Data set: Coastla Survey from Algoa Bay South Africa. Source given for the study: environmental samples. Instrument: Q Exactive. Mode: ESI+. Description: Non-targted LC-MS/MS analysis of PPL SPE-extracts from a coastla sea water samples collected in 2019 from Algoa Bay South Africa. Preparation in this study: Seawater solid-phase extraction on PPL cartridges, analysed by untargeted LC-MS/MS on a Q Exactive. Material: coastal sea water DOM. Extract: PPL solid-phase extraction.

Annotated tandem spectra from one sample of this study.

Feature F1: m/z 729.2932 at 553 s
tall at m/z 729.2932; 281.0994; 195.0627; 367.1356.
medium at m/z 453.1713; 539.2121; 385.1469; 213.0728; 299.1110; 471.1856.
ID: Likely formula C32H50O17 ([M+Na]+, ion C32H50NaO17+). Likely class: Carboxylic acids and derivatives. Confidence 0.99.
Peak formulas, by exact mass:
195.0627 = C8H12NaO4+
213.0728 = C8H14NaO5+
281.0994 = C12H18NaO6+
299.1110 = C12H20NaO7+
385.1469 = C16H26NaO9+
729.2932 = precursor
Candidates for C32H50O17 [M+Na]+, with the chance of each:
CC(O)CC(=O)OC(C)CC(=O)OC(C)CC(=O)OC(C)CC(=O)OC(C)CC(=O)OC(C)CC(=O)OC(C)CC(=O)OC(C)CC(=O)O (in silico), p=0.23
other, p=0.77

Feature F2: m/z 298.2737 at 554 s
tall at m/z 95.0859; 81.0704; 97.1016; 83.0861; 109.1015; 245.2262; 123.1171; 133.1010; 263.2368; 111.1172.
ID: The ion is C18H36NO2+. Likely class: Fatty Acyls. Confidence 1.00.
Peak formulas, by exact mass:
81.0704 = C6H9+
83.0861 = C6H11+
95.0859 = C7H11+
97.1016 = C7H13+
109.1015 = C8H13+ loss of C10H23NO2
111.1172 = C8H15+ loss of C10H21NO2
123.1171 = C9H15+ loss of C9H21NO2
245.2262 = C18H29+ loss of 2 H2O + NH3
263.2368 = C18H31O+ loss of H2O + NH3

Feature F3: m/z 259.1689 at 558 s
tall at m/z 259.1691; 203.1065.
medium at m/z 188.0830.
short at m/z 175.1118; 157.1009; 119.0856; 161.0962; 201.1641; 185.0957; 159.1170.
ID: The ion is C17H23O2+. Confidence 1.00.
Peak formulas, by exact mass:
119.0856 = C9H11+ loss of C8H12O2
157.1009 = C12H13+ loss of C5H10O2
161.0962 = C11H13O+ loss of C6H10O
175.1118 = C12H15O+ loss of C5H8O
188.0830 = C12H12O2+•
201.1641 = C15H21+ loss of C2H2O2
203.1065 = C13H15O2+ loss of C4H8
259.1691 = precursor

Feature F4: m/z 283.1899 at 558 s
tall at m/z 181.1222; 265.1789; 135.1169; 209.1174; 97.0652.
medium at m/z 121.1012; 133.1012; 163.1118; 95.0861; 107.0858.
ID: The ion is C16H27O4+. Confidence 0.99.
Peak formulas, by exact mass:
95.0861 = C7H11+ loss of C9H16O4
97.0652 = C6H9O+ loss of C10H18O3
107.0858 = C8H11+ loss of C8H16O4
121.1012 = C9H13+ loss of C7H14O4
135.1169 = C10H15+ loss of C6H12O4
163.1118 = C11H15O+ loss of C5H12O3
181.1222 = C11H17O2+ loss of C5H10O2
209.1174 = C12H17O3+ loss of C4H10O

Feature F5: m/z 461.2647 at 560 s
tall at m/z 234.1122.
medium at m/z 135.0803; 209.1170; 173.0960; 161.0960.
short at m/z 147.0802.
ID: Likely formula C25H33NO6 ([M+NH4]+, ion C25H37N2O6+). Likely class: Benzene and substituted derivatives. Confidence 0.93.
Peak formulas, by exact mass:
161.0960 = C11H13O+
173.0960 = C12H13O+
209.1170 = C12H17O3+
234.1122 = C13H16NO3+
Candidates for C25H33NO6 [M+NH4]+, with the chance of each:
CC(C)OCC(O)COc1ccc(C(C)(C)c2ccc(OCC3CNC(=O)O3)cc2)cc1 (in silico), p=0.20
other, p=0.80

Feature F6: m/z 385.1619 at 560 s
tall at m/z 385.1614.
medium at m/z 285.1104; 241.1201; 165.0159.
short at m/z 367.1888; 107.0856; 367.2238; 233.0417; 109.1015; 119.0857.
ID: Likely formula C20H26O6 ([M+Na]+, ion C20H26NaO6+). Confidence 0.97.
Peak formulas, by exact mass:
107.0856 = C8H11+
109.1015 = C8H13+
119.0857 = C9H11+
165.0159 = C6H6NaO4+
233.0417 = C10H10NaO5+ loss of C10H16O
241.1201 = C14H18NaO2+ loss of C6H8O4
285.1104 = C15H18NaO4+ loss of C5H8O2
385.1614 = precursor

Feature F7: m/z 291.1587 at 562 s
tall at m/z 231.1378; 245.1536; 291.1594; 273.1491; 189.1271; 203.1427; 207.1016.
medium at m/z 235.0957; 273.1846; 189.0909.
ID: Level 3: related to the [M+H]+ ion of Terrecyclic Acid, C=C1C(=O)CC2C3CCC(C(=O)O)C12CC3(C)C, with +C2H2O (+42.0106 Da). Ion C17H23O4+, neutral C17H22O4. The scaffold is a hypothesis.
Peak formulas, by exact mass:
189.0909 = C12H13O2+ loss of C5H10O2
189.1271 = C13H17O+ loss of C4H6O3
203.1427 = C14H19O+ loss of C3H4O3
207.1016 = C12H15O3+ loss of C5H8O
231.1378 = C15H19O2+ loss of C2H4O2
245.1536 = C16H21O2+ loss of CH2O2
273.1491 = C17H21O3+ loss of H2O
291.1594 = precursor

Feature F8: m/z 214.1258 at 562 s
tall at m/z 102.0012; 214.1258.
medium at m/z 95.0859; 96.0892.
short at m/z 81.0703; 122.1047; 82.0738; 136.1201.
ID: The ion is C11H20NOS+. Confidence 1.00.
Peak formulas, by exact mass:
81.0703 = C6H9+ loss of C5H11NOS
95.0859 = C7H11+ loss of C4H9NOS
102.0012 = C3H4NOS+ loss of C8H16
214.1258 = precursor
